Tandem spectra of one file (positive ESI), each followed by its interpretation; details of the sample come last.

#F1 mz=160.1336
<mz>55.0540</mz><i>26</i> C4H7+ (loss of C4H11NO2)
<mz>60.0269</mz><i>2</i>
<mz>60.0803</mz><i>70</i> C3H10N+ (loss of C5H8O2)
<mz>83.0496</mz><i>19</i> C5H7O+ (loss of C3H11NO)
<mz>101.0597</mz><i>95</i> C5H9O2+ (loss of C3H9N)
<mz>160.1337</mz><i>100</i> C8H18NO2+ (precursor)
ID: Ion formula C8H18NO2+; adduct and structure open. Observed at 1.7 min.

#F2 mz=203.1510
<mz>56.0357</mz><i>23</i>
<mz>70.0655</mz><i>100</i> C4H8N+ (loss of C4H11N3O2)
<mz>80.9463</mz><i>10</i>
<mz>82.9439</mz><i>4</i>
<mz>84.9592</mz><i>2</i>
<mz>97.0735</mz><i>6</i>
<mz>112.0896</mz><i>7</i>
<mz>115.0859</mz><i>10</i> C5H11N2O+ (loss of C3H8N2O)
<mz>116.0704</mz><i>69</i> C5H10NO2+ (loss of C3H9N3)
<mz>158.1250</mz><i>8</i>
<mz>164.9302</mz><i>80</i>
<mz>203.1494</mz><i>39</i> C8H19N4O2+ (precursor)
ID: Likely formula C8H18N4O2 ([M+H]+, ion C8H19N4O2+). Observed at 1.5 min.
Chance of each structure for C8H18N4O2 [M+H]+: 29% Symmetric dimethylarginine, CN=C(NC)NCCCC(N)C(=O)O; 6% N,N-dimethylarginine, [H]N=C(NCCCC(N)C(=O)O)N(C)C; 4% Arginine ethyl ester, CCOC(=O)C(N)CCCNC(=N)N; 61% not listed

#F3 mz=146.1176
<mz>60.0813</mz><i>52</i> C3H10N+ (loss of C4H6O2)
<mz>87.0442</mz><i>100</i> C4H7O2+ (loss of C3H9N)
<mz>146.1188</mz><i>27</i> C7H16NO2+ (precursor)
ID: Ion formula C7H16NO2+; adduct and structure open. Observed at 1.4 min.

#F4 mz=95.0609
<mz>58.9530</mz><i>2</i>
<mz>60.9860</mz><i>6</i>
<mz>62.9813</mz><i>13</i>
<mz>68.0495</mz><i>43</i> C4H6N+ (loss of HCN)
<mz>75.0003</mz><i>3</i>
<mz>95.0611</mz><i>100</i> C5H7N2+ (precursor)
ID: Ion formula C5H7N2+; adduct and structure open. May be an in-source fragment. Observed at 2.1 min.

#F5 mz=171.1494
<mz>55.0541</mz><i>9</i> C4H7+ (loss of C5H12N2O)
<mz>56.0504</mz><i>3</i>
<mz>58.0653</mz><i>100</i> C3H8N+ (loss of C6H11NO)
<mz>59.0483</mz><i>3</i>
<mz>72.0815</mz><i>4</i>
<mz>81.0556</mz><i>2</i>
<mz>82.0646</mz><i>4</i>
<mz>96.0808</mz><i>14</i> C6H10N+ (loss of C3H9NO)
<mz>113.1067</mz><i>8</i> C6H13N2+ (loss of C3H6O)
<mz>114.0912</mz><i>3</i>
<mz>122.0948</mz><i>3</i>
<mz>153.1393</mz><i>9</i> C9H17N2+ (loss of H2O)
<mz>154.1246</mz><i>15</i>
<mz>171.1490</mz><i>41</i> C9H19N2O+ (precursor)
ID: Likely formula C9H18N2O ([M+H]+, ion C9H19N2O+). Observed at 2.5 min.
Chance of each structure for C9H18N2O [M+H]+: 38% CC1(C)CC(=NO)CC(C)(C)N1; 62% not listed

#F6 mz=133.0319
<mz>56.9446</mz><i>6</i>
<mz>56.9653</mz><i>4</i>
<mz>57.0337</mz><i>39</i> C3H5O+ (loss of C2H4OS)
<mz>58.9967</mz><i>26</i>
<mz>60.9848</mz><i>15</i>
<mz>61.0101</mz><i>53</i> C2H5S+ (loss of C3H4O2)
<mz>68.9806</mz><i>25</i>
<mz>70.0644</mz><i>4</i>
<mz>72.0035</mz><i>14</i>
<mz>74.9770</mz><i>3</i>
<mz>85.0299</mz><i>18</i>
<mz>86.9555</mz><i>21</i>
<mz>87.0267</mz><i>100</i> C4H7S+ (loss of CH2O2)
<mz>88.9776</mz><i>3</i>
<mz>105.0024</mz><i>13</i>
<mz>105.0369</mz><i>4</i>
<mz>114.9939</mz><i>15</i>
<mz>133.0332</mz><i>27</i> C5H9O2S+ (precursor)
ID: Ion formula C5H9O2S+; adduct and structure open. Observed at 2.0 min.
Chance of each structure: 26% 2-hydroxy-4-(methylthio)butanoate, CSCCC(O)C(=O)O as [M+H-H2O]+; 6% 4-methylsulfanylbut-3-enoic acid, CSC=CCC(=O)O as [M+H]+; 68% not listed

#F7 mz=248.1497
<mz>56.9652</mz><i>3</i>
<mz>60.0807</mz><i>15</i> C3H10N+ (loss of C8H12O5)
<mz>80.9475</mz><i>16</i>
<mz>85.0283</mz><i>100</i> C4H5O2+ (loss of C7H17NO3)
<mz>87.0443</mz><i>8</i> C4H7O2+ (loss of C7H15NO3)
<mz>98.9754</mz><i>2</i>
<mz>103.0386</mz><i>6</i> C4H7O3+ (loss of C7H15NO2)
<mz>105.0569</mz><i>3</i>
<mz>110.0188</mz><i>3</i>
<mz>124.9884</mz><i>4</i>
<mz>144.0985</mz><i>6</i>
<mz>144.1104</mz><i>4</i>
<mz>156.1257</mz><i>4</i>
<mz>186.9923</mz><i>2</i>
<mz>189.0717</mz><i>8</i>
<mz>190.0758</mz><i>6</i>
<mz>230.0540</mz><i>5</i>
<mz>248.1490</mz><i>30</i> C11H22NO5+ (precursor)
ID: CAR 4:0;O, C11H21NO5, [M+H]+; acylcarnitine by its class-specific fragments. Observed at 2.4 min.

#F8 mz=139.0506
<mz>66.0319</mz><i>3</i>
<mz>68.0498</mz><i>7</i> C4H6N+ (loss of C2HNO2)
<mz>93.0451</mz><i>28</i> C5H5N2+ (loss of CH2O2)
<mz>95.0607</mz><i>18</i> C5H7N2+ (loss of CO2)
<mz>97.0400</mz><i>4</i> C4H5N2O+ (loss of C2H2O)
<mz>121.0402</mz><i>100</i> C6H5N2O+ (loss of H2O)
<mz>121.0807</mz><i>2</i>
<mz>139.0508</mz><i>81</i> C6H7N2O2+ (precursor)
ID: C6H6N2O2, seen as [M+H]+. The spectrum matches Urocanic acid, O=C(O)C=Cc1cnc[nH]1 (MSI level 2). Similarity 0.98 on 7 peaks. Observed at 2.0 min.

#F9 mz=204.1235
<mz>60.0811</mz><i>16</i> C3H10N+ (loss of C6H8O4)
<mz>85.0285</mz><i>100</i> C4H5O2+ (loss of C5H13NO2)
<mz>144.0994</mz><i>3</i>
<mz>145.0502</mz><i>9</i> C6H9O4+ (loss of C3H9N)
<mz>204.1251</mz><i>23</i> C9H18NO4+ (precursor)
ID: Ion formula C9H18NO4+; adduct and structure open. Observed at 1.8 min.

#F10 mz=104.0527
<mz>56.0500</mz><i>36</i> C3H6N+ (loss of CH4S)
<mz>60.0793</mz><i>3</i>
<mz>61.0108</mz><i>100</i> C2H5S+ (loss of C2H5N)
<mz>75.1001</mz><i>3</i>
ID: Ion formula C4H10NS+; adduct and structure open. May be an in-source fragment. Observed at 2.0 min.

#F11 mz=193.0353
<mz>61.0289</mz><i>12</i>
<mz>68.9978</mz><i>38</i> C3HO2+ (loss of C3H8O5)
<mz>69.9990</mz><i>11</i>
<mz>84.0447</mz><i>3</i>
<mz>87.0093</mz><i>18</i>
<mz>111.0077</mz><i>75</i> C5H3O3+ (loss of CH6O4)
<mz>115.0016</mz><i>7</i>
<mz>129.0179</mz><i>93</i> C5H5O4+ (loss of CH2O2 + H2O)
<mz>139.0033</mz><i>100</i>
<mz>147.0243</mz><i>8</i>
<mz>157.0101</mz><i>2</i>
<mz>174.9776</mz><i>3</i>
ID: Putatively Citric acid (C6H8O7, [M+H]+): O=C(O)CC(O)(CC(=O)O)C(=O)O. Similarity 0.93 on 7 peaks. Observed at 2.4 min.

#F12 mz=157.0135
<mz>55.0177</mz><i>6</i> C3H3O+ (loss of C3H2O4)
<mz>68.9969</mz><i>100</i> C3HO2+ (loss of C3H4O3)
<mz>70.0617</mz><i>5</i>
<mz>87.0079</mz><i>6</i> C3H3O3+ (loss of C3H2O2)
<mz>111.0074</mz><i>73</i> C5H3O3+ (loss of CH2O2)
<mz>111.0557</mz><i>9</i>
<mz>112.1124</mz><i>2</i>
<mz>119.9660</mz><i>7</i>
<mz>120.9520</mz><i>4</i>
<mz>138.9349</mz><i>8</i>
<mz>139.0023</mz><i>15</i>
ID: Ion formula C6H5O5+; adduct and structure open. May be an in-source fragment. Observed at 2.4 min.

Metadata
Species: Mus musculus
Mass spectrometer: 6545 Q-TOF LC/MS
Latitude and longitude as deposited: 40.00 N, 83.02 W
Extract: chloroform-methanol-water (1:3:1)
Health: healthy
Treatment: untreated
Material: bronchoalveolar lavage fluid
Study: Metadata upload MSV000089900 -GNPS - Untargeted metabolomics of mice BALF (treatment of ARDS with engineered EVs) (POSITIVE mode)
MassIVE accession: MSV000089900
